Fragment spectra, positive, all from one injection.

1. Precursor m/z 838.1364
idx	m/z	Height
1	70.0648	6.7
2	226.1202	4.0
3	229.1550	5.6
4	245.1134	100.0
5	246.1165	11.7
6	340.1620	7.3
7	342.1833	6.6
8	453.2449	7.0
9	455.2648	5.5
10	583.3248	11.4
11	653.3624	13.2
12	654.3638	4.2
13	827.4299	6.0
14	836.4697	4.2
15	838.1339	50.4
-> Unassigned. Retention time: 423 s.

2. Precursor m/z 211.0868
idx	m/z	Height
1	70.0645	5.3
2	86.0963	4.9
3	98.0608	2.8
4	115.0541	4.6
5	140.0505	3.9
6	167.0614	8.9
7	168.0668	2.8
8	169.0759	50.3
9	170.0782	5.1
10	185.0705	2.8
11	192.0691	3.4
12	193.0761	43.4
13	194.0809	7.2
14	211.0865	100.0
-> Best structure, with high confidence: 1-acetyl beta carboline, CC(=O)c1nccc2c1[nH]c1ccccc12 (C13H10N2O, [M+H]+). Class: Harmala alkaloids. Retention time: 424 s.
Structure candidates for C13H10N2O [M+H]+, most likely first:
0.94 1-acetyl beta carboline, CC(=O)c1nccc2c1[nH]c1ccccc12
0.06 something else

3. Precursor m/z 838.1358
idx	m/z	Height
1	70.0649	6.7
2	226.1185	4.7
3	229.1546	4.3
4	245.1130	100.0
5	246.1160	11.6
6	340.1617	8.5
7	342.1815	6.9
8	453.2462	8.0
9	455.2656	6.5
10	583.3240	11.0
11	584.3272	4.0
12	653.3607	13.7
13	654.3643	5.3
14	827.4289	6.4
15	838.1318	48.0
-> Unknown. Retention time: 425 s.

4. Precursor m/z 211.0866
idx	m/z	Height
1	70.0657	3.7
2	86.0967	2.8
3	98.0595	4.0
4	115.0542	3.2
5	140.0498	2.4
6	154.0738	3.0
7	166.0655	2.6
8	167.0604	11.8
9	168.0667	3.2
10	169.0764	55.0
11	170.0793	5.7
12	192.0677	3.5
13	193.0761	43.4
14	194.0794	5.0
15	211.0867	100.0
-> [M+H]+ of 1-acetyl beta carboline (C13H10N2O); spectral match. CC(=O)c1nccc2c1[nH]c1ccccc12. Belongs to Alkaloids and derivatives / Harmala alkaloids. Retention time: 426 s.

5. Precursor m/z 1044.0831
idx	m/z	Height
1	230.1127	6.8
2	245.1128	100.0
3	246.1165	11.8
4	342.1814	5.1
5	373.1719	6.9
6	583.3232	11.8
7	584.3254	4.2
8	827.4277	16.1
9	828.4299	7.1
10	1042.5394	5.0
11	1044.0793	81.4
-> Not annotated. Retention time: 432 s.

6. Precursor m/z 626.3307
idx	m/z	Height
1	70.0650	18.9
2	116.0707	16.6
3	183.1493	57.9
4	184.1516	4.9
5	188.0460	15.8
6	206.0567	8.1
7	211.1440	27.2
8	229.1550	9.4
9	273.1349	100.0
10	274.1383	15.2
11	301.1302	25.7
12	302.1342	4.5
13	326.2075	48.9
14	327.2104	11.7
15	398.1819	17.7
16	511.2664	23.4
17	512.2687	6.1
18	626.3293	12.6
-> Ion C31H44N7O7+, likely [M+H]+ of C31H43N7O7; structure open. Class: Carboxylic acids and derivatives. Retention time: 441 s.

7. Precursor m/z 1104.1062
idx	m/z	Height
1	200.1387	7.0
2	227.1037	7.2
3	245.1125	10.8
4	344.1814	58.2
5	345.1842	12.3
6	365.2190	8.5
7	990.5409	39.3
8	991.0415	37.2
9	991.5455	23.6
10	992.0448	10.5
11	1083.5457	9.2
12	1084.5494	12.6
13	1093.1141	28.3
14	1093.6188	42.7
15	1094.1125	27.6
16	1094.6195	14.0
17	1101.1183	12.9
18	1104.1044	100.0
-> No annotation. Retention time: 445 s.

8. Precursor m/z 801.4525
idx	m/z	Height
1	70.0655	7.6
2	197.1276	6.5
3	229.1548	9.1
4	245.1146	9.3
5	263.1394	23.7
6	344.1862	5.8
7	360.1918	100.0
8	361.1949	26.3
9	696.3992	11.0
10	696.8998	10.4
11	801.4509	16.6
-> Unassigned. Retention time: 450 s.

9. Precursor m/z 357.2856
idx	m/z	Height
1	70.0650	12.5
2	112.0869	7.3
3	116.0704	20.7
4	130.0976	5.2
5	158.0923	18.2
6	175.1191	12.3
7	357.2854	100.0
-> [M+H]+ of C18H36N4O3. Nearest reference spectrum Arg-C12:0, CCCCCCCCCCCC(=O)NC(CCCN=C(N)N)C(=O)O; the fit is partial, so an isomer is as likely. Chain isomers are possible. Class: Organic acids and derivatives / Carboxylic acids and derivatives. Retention time: 501 s.

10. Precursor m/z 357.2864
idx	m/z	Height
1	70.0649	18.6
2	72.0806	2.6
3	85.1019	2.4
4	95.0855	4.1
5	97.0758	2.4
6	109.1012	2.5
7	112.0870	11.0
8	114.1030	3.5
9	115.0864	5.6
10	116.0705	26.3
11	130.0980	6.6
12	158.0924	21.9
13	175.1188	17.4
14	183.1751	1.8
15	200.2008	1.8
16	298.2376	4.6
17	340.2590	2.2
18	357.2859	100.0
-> Putatively Arg-C12:0 (C18H36N4O3, [M+H]+): CCCCCCCCCCCC(=O)NC(CCCN=C(N)N)C(=O)O Chain isomers are possible. (Organic acids and derivatives > Carboxylic acids and derivatives). Retention time: 502 s.

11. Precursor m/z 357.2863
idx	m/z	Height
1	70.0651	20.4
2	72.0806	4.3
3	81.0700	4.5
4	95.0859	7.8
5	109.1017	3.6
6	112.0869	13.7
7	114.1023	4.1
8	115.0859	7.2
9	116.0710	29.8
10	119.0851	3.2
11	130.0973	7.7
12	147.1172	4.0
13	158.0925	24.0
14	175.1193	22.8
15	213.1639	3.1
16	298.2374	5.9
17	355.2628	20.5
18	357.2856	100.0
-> Formula C18H36N4O3, ion [M+H]+. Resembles Arg-C12:0 (CCCCCCCCCCCC(=O)NC(CCCN=C(N)N)C(=O)O) but not peak for peak; possibly an isomer. The spectrum does not place double bonds or branches. (Carboxylic acids and derivatives). Retention time: 508 s.

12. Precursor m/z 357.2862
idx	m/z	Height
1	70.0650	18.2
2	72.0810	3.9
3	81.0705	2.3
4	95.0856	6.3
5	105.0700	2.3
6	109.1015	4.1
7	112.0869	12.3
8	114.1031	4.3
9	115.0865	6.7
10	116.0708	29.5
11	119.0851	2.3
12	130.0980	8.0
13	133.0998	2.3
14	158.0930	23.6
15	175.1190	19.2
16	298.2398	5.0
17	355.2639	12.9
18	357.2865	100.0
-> Level 3: C18H36N4O3 | [M+H]+ | Arg-C12:0 or isomer | CCCCCCCCCCCC(=O)NC(CCCN=C(N)N)C(=O)O Branching and double-bond position are not determined by this spectrum. Belongs to Carboxylic acids and derivatives. Retention time: 509 s.

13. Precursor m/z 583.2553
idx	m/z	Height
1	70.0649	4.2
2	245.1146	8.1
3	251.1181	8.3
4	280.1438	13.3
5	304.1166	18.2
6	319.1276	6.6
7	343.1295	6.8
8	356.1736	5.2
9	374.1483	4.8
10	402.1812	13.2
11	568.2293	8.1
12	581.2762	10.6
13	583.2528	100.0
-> Unassigned. Retention time: 521 s.

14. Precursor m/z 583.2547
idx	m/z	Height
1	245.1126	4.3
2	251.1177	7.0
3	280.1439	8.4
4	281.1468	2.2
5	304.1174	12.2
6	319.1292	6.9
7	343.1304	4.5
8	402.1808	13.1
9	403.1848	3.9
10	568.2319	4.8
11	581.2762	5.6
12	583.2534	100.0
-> No annotation. Retention time: 522 s.

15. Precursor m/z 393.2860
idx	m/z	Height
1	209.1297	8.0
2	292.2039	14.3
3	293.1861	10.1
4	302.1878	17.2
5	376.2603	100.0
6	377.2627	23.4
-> Ion C21H37N4O3+, likely [M+NH4]+ of C21H33N3O3; structure open. Class: Benzene and substituted derivatives. Retention time: 538 s.
Structure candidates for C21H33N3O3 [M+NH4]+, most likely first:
0.52 CC(C)(C)C(=O)Nc1cc(NC(=O)C(C)(C)C)cc(NC(=O)C(C)(C)C)c1
0.05 N-[3,5-bis(2-methylbutanoylamino)phenyl]-2-methylbutanamide, CCC(C)C(=O)Nc1cc(NC(=O)C(C)CC)cc(NC(=O)C(C)CC)c1
0.43 something else

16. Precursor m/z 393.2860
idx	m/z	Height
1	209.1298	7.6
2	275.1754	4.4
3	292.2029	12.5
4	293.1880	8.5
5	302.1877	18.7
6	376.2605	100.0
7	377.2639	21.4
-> Ion C21H37N4O3+, likely [M+NH4]+ of C21H33N3O3; structure open. Class: Benzene and substituted derivatives. Retention time: 539 s.
Structure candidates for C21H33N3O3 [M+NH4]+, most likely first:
0.52 CC(C)(C)C(=O)Nc1cc(NC(=O)C(C)(C)C)cc(NC(=O)C(C)(C)C)c1
0.05 N-[3,5-bis(2-methylbutanoylamino)phenyl]-2-methylbutanamide, CCC(C)C(=O)Nc1cc(NC(=O)C(C)CC)cc(NC(=O)C(C)CC)c1
0.43 something else

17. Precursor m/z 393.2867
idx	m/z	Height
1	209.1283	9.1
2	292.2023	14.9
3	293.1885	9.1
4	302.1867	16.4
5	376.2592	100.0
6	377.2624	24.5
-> Ion C21H37N4O3+, likely [M+NH4]+ of C21H33N3O3; structure open. Class: Benzene and substituted derivatives. Retention time: 553 s.
Structure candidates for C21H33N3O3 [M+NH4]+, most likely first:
0.52 CC(C)(C)C(=O)Nc1cc(NC(=O)C(C)(C)C)cc(NC(=O)C(C)(C)C)c1
0.05 N-[3,5-bis(2-methylbutanoylamino)phenyl]-2-methylbutanamide, CCC(C)C(=O)Nc1cc(NC(=O)C(C)CC)cc(NC(=O)C(C)CC)c1
0.43 something else

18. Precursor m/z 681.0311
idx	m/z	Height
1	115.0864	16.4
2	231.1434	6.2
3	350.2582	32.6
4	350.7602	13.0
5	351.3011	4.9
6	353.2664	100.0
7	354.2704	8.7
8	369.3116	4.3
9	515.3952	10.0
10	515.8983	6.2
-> Unassigned. Retention time: 859 s.

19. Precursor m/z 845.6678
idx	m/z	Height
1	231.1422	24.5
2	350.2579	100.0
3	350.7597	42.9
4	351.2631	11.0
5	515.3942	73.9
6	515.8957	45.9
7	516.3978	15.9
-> Unassigned. Retention time: 860 s.

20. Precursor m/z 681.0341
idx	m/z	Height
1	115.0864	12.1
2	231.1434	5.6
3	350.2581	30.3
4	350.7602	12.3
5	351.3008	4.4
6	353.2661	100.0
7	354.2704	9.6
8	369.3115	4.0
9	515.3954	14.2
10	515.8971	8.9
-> No confident match or formula. Retention time: 861 s.

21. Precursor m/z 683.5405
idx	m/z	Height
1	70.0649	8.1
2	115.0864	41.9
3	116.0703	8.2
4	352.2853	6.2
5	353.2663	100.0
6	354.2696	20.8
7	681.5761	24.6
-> Ion formula C38H76NaO8+; adduct and structure open. Retention time: 866 s.

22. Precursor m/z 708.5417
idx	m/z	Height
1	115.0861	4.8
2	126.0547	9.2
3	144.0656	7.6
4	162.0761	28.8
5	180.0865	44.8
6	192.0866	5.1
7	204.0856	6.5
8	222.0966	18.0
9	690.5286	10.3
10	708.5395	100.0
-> Tentative: Bacteriohopanetetrol carbapseudopentose ether (C41H73NO8, [M+H]+), CC(CCC(O)C(O)C(O)COC1C(N)C(O)C(O)C1(O)CO)C1CCC2(C)C1CCC1(C)C2CCC2C3(C)CCCC(C)(C)C3CCC21C, or a close isomer. Compound class: Lipids and lipid-like molecules / Prenol lipids. Retention time: 905 s.

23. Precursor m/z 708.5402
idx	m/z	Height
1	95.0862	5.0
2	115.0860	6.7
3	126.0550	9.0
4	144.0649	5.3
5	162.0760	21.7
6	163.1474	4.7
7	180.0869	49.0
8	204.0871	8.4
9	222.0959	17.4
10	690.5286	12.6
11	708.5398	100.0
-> Putatively Bacteriohopanetetrol carbapseudopentose ether (C41H73NO8, [M+H]+): C12(C)CCCC(C)(C)C1CCC1(C)C2CCC2C3(C)CCC(C(C)CCC(O)C(O)C(O)COC4C(N)C(O)C(O)C4(O)CO)C3CCC21C. Compound class: Lipids and lipid-like molecules / Prenol lipids. Retention time: 908 s.

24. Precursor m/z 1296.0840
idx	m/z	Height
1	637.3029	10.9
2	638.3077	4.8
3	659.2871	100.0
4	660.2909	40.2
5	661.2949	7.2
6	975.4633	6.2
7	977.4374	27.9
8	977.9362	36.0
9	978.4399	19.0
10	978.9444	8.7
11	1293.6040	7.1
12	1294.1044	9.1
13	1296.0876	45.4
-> Unknown. Retention time: 920 s.

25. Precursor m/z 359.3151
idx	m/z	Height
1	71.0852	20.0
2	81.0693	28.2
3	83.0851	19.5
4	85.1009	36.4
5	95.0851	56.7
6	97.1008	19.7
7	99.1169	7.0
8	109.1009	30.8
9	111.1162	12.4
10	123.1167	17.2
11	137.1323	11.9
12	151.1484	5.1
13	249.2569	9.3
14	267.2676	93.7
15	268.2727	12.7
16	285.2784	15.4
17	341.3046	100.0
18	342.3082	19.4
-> C21H42O4, [M+H]+: MG 18:0 or an isomer (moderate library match). Belongs to monoacylglycerol. Retention time: 943 s.

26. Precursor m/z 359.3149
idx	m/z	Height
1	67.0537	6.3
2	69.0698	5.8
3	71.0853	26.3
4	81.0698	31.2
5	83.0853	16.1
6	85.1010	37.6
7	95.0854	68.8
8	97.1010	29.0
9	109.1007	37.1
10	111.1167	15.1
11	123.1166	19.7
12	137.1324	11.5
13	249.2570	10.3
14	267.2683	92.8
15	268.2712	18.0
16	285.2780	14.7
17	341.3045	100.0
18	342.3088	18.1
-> Tentative: MG 18:0 (C21H42O4, [M+H]+). Class: monoacylglycerol. Retention time: 946 s.

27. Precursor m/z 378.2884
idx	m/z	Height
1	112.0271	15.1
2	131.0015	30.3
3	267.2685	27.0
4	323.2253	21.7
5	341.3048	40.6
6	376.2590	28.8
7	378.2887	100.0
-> Unassigned. Retention time: 948 s.

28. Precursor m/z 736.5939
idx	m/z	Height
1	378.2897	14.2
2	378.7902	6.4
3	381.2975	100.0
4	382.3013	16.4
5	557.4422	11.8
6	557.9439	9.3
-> No confident match or formula. Retention time: 957 s.

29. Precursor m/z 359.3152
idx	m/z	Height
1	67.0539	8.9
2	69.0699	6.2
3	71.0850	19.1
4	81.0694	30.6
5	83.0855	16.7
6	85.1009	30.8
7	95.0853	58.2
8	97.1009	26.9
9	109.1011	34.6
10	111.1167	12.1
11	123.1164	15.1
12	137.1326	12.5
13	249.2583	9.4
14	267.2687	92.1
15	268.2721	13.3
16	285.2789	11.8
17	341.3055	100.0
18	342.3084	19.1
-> [M+H]+ of C21H42O4. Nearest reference: MG 18:0; the fit is partial. The spectrum gives chain length, not branching or attachment site. Belongs to monoacylglycerol. Retention time: 958 s.

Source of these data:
Species: Burkholderia
MS platform: impact
Strain: Burkholderia cenocepacia K56-2
Extract: solid-phase extraction
Time: 24 h
Medium: LB
Project: Burkholderia trimethoprim LB
Tags: Burkholderia, Trimethoprim
